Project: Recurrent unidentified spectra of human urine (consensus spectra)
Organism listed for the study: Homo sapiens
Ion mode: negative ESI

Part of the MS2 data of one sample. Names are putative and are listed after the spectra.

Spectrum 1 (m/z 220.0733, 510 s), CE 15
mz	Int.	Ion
176.0829	100.00	C9H10N3O- (CO2 lost)
148.0880	30.79	C8H10N3- (C2O3 lost)
220.0728	21.55	precursor
148.9548	20.21
119.0614	19.27	C7H7N2-
133.0771	8.87	C8H9N2- (C2HNO3 lost)
140.0796	5.31
148.0772	4.77	C9H10NO- (CN2O2 lost)
107.0613	4.09	C6H7N2-
82.0297	4.00	C4H4NO-
108.0534	3.70
Spectrum 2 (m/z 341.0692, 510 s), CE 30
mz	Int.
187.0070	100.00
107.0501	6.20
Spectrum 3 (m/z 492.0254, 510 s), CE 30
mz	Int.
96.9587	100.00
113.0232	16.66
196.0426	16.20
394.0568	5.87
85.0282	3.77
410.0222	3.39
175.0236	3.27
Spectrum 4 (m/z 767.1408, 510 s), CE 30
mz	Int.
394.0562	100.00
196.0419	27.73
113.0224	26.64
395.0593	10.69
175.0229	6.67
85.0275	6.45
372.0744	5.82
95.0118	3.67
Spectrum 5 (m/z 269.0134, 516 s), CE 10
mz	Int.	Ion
269.0128	100.00	precursor
189.0557	12.48	C11H9O3- (SO3 lost)
250.9650	4.57
80.9651	2.57	HO3S-
205.0507	1.58	C11H9O4- (O2S lost)
79.9572	1.56
222.9702	1.52
201.1132	0.78
224.9856	0.63	C9H5O5S- (C2H4O lost)
Spectrum 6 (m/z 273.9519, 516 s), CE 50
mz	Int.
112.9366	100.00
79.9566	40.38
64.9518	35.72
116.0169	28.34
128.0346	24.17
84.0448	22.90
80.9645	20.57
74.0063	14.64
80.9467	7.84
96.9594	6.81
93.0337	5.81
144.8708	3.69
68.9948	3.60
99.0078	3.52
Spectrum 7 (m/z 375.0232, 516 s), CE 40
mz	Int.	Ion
187.0071	100.00	C7H7O4S-
107.0502	67.09	C7H7O-
79.9573	17.31
80.9651	4.95	HO3S-
85.0294	3.84
113.0243	3.68
Spectrum 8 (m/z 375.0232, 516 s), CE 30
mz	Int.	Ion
187.0071	100.00	C7H7O4S-
107.0501	15.04	C7H7O-
79.9573	4.33
113.0243	3.59
Spectrum 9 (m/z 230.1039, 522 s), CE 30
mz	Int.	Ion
116.0716	100.00	C5H10NO2-
74.0246	43.63	C2H4NO2-
184.9504	34.67
151.0399	29.93	C8H7O3- (C2H9NO2 lost)
150.0560	28.98	C8H8NO2- (C2H8O3 lost)
111.0815	25.78	C7H11O-
142.1236	20.68	C8H16NO- (C2O4 lost)
156.9554	20.09
140.9604	17.57
69.0344	11.51	C4H5O-
150.0276	11.10
168.1028	6.95	C9H14NO2- (CH2O3 lost)
113.0243	5.71	C5H5O3-
112.0403	5.56	C5H6NO2-
Spectrum 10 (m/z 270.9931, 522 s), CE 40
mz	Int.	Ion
107.0501	100.00	C7H7O-
191.0351	93.07	C10H7O4- (SO3 lost)
242.9648	25.71
147.0451	16.04	C9H7O2-
164.8361	8.56
162.8391	5.99
126.9049	3.07
Spectrum 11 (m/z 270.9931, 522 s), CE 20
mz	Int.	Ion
191.0351	100.00	C10H7O4- (SO3 lost)
270.9922	22.23	precursor
107.0502	18.13	C7H7O-
242.9647	9.06
164.8361	7.04
162.8392	4.49
187.0070	3.34
Spectrum 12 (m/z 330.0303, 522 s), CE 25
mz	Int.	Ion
100.0039	100.00	C3H2NO3-
250.0722	67.19	C12H12NO5- (SO3 lost)
149.0607	53.86	C9H9O2-
249.9411	51.76
250.9398	29.69
187.0070	11.52	C7H7O4S-
175.0399	6.61	C10H7O3-
330.0297	5.18	precursor

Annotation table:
1 (220.0733): C10H10N3O3-; most likely C10H11N3O3 as [M-H]-. No structure assigned. Likely class: Carboxylic acids and derivatives.
2 (341.0692): No confident match or formula.
3 (492.0254): Unassigned.
4 (767.1408): Not annotated.
5 (269.0134): C11H9O6S-; most likely C11H10O6S as [M-H]-. No structure assigned. (p = 0.96)
6 (273.9519): No confident match or formula.
7 (375.0232): Composition C14H15O8S2-; not identified further. Likely class: Organic sulfuric acids and derivatives. (p = 0.99)
8 (375.0232): Composition C14H15O8S2-; not identified further. Likely class: Organic sulfuric acids and derivatives. (p = 0.99)
9 (230.1039): C10H16NO5-; most likely C10H17NO5 as [M-H]-. No structure assigned. Likely class: Carboxylic acids and derivatives.
Candidates for C10H17NO5 [M-H]-, with the chance of each: CC(C)C(NC(=O)CCCC(=O)O)C(=O)O: 0.16; other: 0.84
10 (270.9931): C10H7O7S-; most likely C10H8O7S as [M-H]-. No structure assigned. (p = 0.91)
11 (270.9931): C10H7O7S-; most likely C10H8O7S as [M-H]-. No structure assigned.
12 (330.0303): C12H12NO8S-; most likely C12H13NO8S as [M-H]-. No structure assigned. Likely class: Carboxylic acids and derivatives. (p = 0.98)
